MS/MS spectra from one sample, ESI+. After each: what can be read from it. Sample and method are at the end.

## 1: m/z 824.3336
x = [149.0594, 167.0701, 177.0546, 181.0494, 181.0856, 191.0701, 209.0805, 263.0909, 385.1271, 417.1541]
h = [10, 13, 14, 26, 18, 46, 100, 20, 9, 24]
ann = ["C9H9O2+", "C9H11O3+", "C10H9O3+", "C9H9O4+", "C10H13O3+", "C11H11O3+", "C11H13O4+", "C14H15O5+", "C21H21O7+", "C22H25O8+"]
Assignment: Ion C39H54NO18+, likely [M+NH4]+ of C39H50O18; structure open. Elutes at 305 s.
Chance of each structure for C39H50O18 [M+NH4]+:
0.09 COc1cc(C2OCC3C(c4cc(OC)c(OC(CO)C(O)c5cc(OC)c(OC6OC(CO)C(O)C(O)C6O)c(OC)c5)c(OC)c4)OCC23)cc(OC)c1O
0.07 COc1cc(C(O)C(CO)Oc2c(OC)cc(C3OCC4C(c5cc(OC)c(OC6OC(CO)C(O)C(O)C6O)c(OC)c5)OCC34)cc2OC)cc(OC)c1O
0.84 something else

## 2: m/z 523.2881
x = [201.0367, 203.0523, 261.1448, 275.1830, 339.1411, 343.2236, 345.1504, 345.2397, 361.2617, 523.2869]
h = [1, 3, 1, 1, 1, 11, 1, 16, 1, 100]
ann = ["C6H10NaO6+", "C6H12NaO6+", "", "", "C15H24NaO7+", "C20H32NaO3+", "", "C20H34NaO3+", "", "C26H44NaO9+ (precursor)"]
Assignment: Ion C26H44NaO9+, likely [M+Na]+ of C26H44O9; structure open. Elutes at 296 s.

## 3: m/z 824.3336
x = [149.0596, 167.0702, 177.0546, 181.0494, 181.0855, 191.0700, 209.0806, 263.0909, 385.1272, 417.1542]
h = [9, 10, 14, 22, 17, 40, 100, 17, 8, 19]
ann = ["C9H9O2+", "C9H11O3+", "C10H9O3+", "C9H9O4+", "C10H13O3+", "C11H11O3+", "C11H13O4+", "C14H15O5+", "C21H21O7+", "C22H25O8+"]
Assignment: Ion C39H54NO18+, likely [M+NH4]+ of C39H50O18; structure open. Class: Lignan glycosides. Elutes at 303 s.
Chance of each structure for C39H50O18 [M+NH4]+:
0.09 COc1cc(C2OCC3C(c4cc(OC)c(OC(CO)C(O)c5cc(OC)c(OC6OC(CO)C(O)C(O)C6O)c(OC)c5)c(OC)c4)OCC23)cc(OC)c1O
0.07 COc1cc(C(O)C(CO)Oc2c(OC)cc(C3OCC4C(c5cc(OC)c(OC6OC(CO)C(O)C(O)C6O)c(OC)c5)OCC34)cc2OC)cc(OC)c1O
0.84 something else

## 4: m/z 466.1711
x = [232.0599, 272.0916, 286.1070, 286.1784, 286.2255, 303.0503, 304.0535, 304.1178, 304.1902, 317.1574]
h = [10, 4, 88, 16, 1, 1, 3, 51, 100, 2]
ann = ["C12H10NO4+", "", "C16H16NO4+", "", "", "", "", "C16H18NO5+", "C18H26NO3+", ""]
Assignment: The ion is C22H28NO10+. Elutes at 304 s.

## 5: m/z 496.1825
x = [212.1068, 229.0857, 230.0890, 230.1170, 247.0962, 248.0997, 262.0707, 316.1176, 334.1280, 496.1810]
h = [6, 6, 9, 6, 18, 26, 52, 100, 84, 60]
ann = ["", "C14H13O3+", "", "", "C14H15O4+", "", "C13H12NO5+", "C17H18NO5+", "C17H20NO6+", "C23H30NO11+ (precursor)"]
Assignment: Level 3: related to the [M+H]+ ion of Columbianetin glucopyranoside, CC(C)(OC1OC(CO)C(O)C(O)C1O)C1Cc2c(ccc3ccc(=O)oc23)O1, with +C3H5NO2 (+87.0320 Da). Ion C23H30NO11+, neutral C23H29NO11. The formula is firmer than the structure. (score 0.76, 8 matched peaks). Elutes at 296 s.

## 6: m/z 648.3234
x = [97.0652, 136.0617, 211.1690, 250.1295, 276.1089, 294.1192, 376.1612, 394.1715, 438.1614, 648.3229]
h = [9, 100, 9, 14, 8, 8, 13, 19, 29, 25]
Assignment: No confident match or formula. Elutes at 302 s.

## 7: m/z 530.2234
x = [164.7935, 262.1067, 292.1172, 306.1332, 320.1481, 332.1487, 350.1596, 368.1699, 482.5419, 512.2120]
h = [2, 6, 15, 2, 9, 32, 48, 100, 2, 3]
ann = ["", "C14H16NO4+", "C15H18NO5+", "", "C17H22NO5+", "C18H22NO5+", "C18H24NO6+", "C18H26NO7+", "", ""]
Assignment: Ion C24H36NO12+, likely [M+H]+ of C24H35NO12; structure open. Elutes at 303 s.

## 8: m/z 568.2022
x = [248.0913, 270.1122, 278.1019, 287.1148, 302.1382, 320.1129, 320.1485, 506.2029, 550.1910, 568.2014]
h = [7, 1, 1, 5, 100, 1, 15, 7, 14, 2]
ann = ["C13H14NO4+", "", "", "", "C17H20NO4+", "", "C17H22NO5+", "C25H32NO10+ (loss of CH2O3)", "C26H32NO12+ (loss of H2O)", "C26H34NO13+ (precursor)"]
Assignment: Tentative composition C26H34NO13+. Elutes at 304 s.

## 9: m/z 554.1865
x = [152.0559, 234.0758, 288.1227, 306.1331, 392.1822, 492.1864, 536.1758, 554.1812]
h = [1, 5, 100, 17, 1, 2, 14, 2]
ann = ["", "C12H12NO4+", "C16H18NO4+", "C16H20NO5+", "", "", "C25H30NO12+ (loss of H2O)", "C25H32NO13+ (precursor)"]
Assignment: The ion is C25H32NO13+. Elutes at 304 s.

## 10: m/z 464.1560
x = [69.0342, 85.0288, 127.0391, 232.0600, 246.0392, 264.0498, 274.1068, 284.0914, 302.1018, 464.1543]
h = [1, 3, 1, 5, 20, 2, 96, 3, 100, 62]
ann = ["", "", "", "C12H10NO4+", "C12H8NO5+", "", "C15H16NO4+", "", "C16H16NO5+", "C22H26NO10+ (precursor)"]
Assignment: Tentative composition C22H26NO10+. Elutes at 297 s.

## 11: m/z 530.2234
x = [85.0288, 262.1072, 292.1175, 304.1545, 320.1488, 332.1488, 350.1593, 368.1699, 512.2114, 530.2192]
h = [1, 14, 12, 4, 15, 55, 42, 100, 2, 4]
ann = ["", "C14H16NO4+", "C15H18NO5+", "", "C17H22NO5+", "C18H22NO5+", "C18H24NO6+", "C18H26NO7+", "", "C24H36NO12+ (precursor)"]
Assignment: Ion C24H36NO12+, likely [M+H]+ of C24H35NO12; structure open. Elutes at 301 s.

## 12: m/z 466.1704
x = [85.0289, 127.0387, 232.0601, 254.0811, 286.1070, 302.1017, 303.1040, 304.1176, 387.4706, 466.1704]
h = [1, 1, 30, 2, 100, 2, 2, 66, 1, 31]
ann = ["", "", "C12H10NO4+", "", "C16H16NO4+", "", "", "C16H18NO5+", "", "C22H28NO10+ (precursor)"]
Assignment: The ion is C22H28NO10+. Elutes at 299 s.

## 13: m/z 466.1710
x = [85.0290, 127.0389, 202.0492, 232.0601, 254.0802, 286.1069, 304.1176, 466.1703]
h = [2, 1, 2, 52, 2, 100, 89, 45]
ann = ["", "", "", "C12H10NO4+", "", "C16H16NO4+", "C16H18NO5+", "C22H28NO10+ (precursor)"]
Assignment: The ion is C22H28NO10+. Elutes at 298 s.

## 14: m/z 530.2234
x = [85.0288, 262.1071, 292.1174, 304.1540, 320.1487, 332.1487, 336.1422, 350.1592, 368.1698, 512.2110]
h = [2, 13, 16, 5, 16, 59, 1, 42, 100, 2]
ann = ["", "C14H16NO4+", "C15H18NO5+", "C17H22NO4+", "C17H22NO5+", "C18H22NO5+", "", "C18H24NO6+", "C18H26NO7+", ""]
Assignment: The ion is C24H36NO12+. Elutes at 300 s.

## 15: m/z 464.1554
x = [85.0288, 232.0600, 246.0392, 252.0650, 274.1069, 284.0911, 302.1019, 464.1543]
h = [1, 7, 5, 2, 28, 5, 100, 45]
ann = ["", "C12H10NO4+", "C12H8NO5+", "", "C15H16NO4+", "C16H14NO4+", "C16H16NO5+", "C22H26NO10+ (precursor)"]
Assignment: Tentative composition C22H26NO10+. Elutes at 299 s.

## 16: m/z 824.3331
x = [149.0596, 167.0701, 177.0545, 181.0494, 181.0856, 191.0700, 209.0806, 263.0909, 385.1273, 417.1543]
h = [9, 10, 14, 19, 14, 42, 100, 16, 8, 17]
ann = ["C9H9O2+", "C9H11O3+", "C10H9O3+", "C9H9O4+", "C10H13O3+", "C11H11O3+", "C11H13O4+", "C14H15O5+", "C21H21O7+", "C22H25O8+"]
Assignment: Ion C39H54NO18+, likely [M+NH4]+ of C39H50O18; structure open. Elutes at 300 s.
Chance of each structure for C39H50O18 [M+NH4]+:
0.09 COc1cc(C2OCC3C(c4cc(OC)c(OC(CO)C(O)c5cc(OC)c(OC6OC(CO)C(O)C(O)C6O)c(OC)c5)c(OC)c4)OCC23)cc(OC)c1O
0.07 COc1cc(C(O)C(CO)Oc2c(OC)cc(C3OCC4C(c5cc(OC)c(OC6OC(CO)C(O)C(O)C6O)c(OC)c5)OCC34)cc2OC)cc(OC)c1O
0.84 something else

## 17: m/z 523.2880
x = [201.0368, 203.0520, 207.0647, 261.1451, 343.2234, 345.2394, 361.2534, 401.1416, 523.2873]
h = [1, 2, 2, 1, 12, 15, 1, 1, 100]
ann = ["C6H10NaO6+", "C6H12NaO6+", "C11H11O4+", "", "C20H32NaO3+", "C20H34NaO3+", "", "", "C26H44NaO9+ (precursor)"]
Assignment: Ion C26H44NaO9+, likely [M+Na]+ of C26H44O9; structure open. Elutes at 305 s.

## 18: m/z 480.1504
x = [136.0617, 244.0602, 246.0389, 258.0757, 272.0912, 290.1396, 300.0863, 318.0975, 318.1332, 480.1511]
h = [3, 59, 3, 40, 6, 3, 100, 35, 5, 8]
ann = ["", "C13H10NO4+", "", "C14H12NO4+", "C15H14NO4+", "", "C16H14NO5+", "C16H16NO6+", "C17H20NO5+", "C22H26NO11+ (precursor)"]
Assignment: Tentative composition C22H26NO11+. Elutes at 297 s.

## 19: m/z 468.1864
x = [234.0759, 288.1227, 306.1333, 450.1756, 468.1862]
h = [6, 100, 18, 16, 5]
ann = ["C12H12NO4+", "C16H18NO4+", "C16H20NO5+", "C22H28NO9+ (loss of H2O)", "C22H30NO10+ (precursor)"]
Assignment: Ion C22H30NO10+, likely [M+H]+ of C22H29NO10; structure open. Class: Quinolines and derivatives. Elutes at 304 s.

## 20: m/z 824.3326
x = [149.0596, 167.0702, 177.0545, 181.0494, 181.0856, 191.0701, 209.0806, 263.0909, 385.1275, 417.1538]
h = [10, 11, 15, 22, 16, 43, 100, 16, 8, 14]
ann = ["C9H9O2+", "C9H11O3+", "C10H9O3+", "C9H9O4+", "C10H13O3+", "C11H11O3+", "C11H13O4+", "C14H15O5+", "C21H21O7+", "C22H25O8+"]
Assignment: Ion C39H54NO18+, likely [M+NH4]+ of C39H50O18; structure open. Elutes at 299 s.
Chance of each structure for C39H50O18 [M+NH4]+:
0.09 COc1cc(C2OCC3C(c4cc(OC)c(OC(CO)C(O)c5cc(OC)c(OC6OC(CO)C(O)C(O)C6O)c(OC)c5)c(OC)c4)OCC23)cc(OC)c1O
0.07 COc1cc(C(O)C(CO)Oc2c(OC)cc(C3OCC4C(c5cc(OC)c(OC6OC(CO)C(O)C(O)C6O)c(OC)c5)OCC34)cc2OC)cc(OC)c1O
0.84 something else

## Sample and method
Organism: Ptelea trifoliata
Acquired on: Orbitrap Fusion
Sample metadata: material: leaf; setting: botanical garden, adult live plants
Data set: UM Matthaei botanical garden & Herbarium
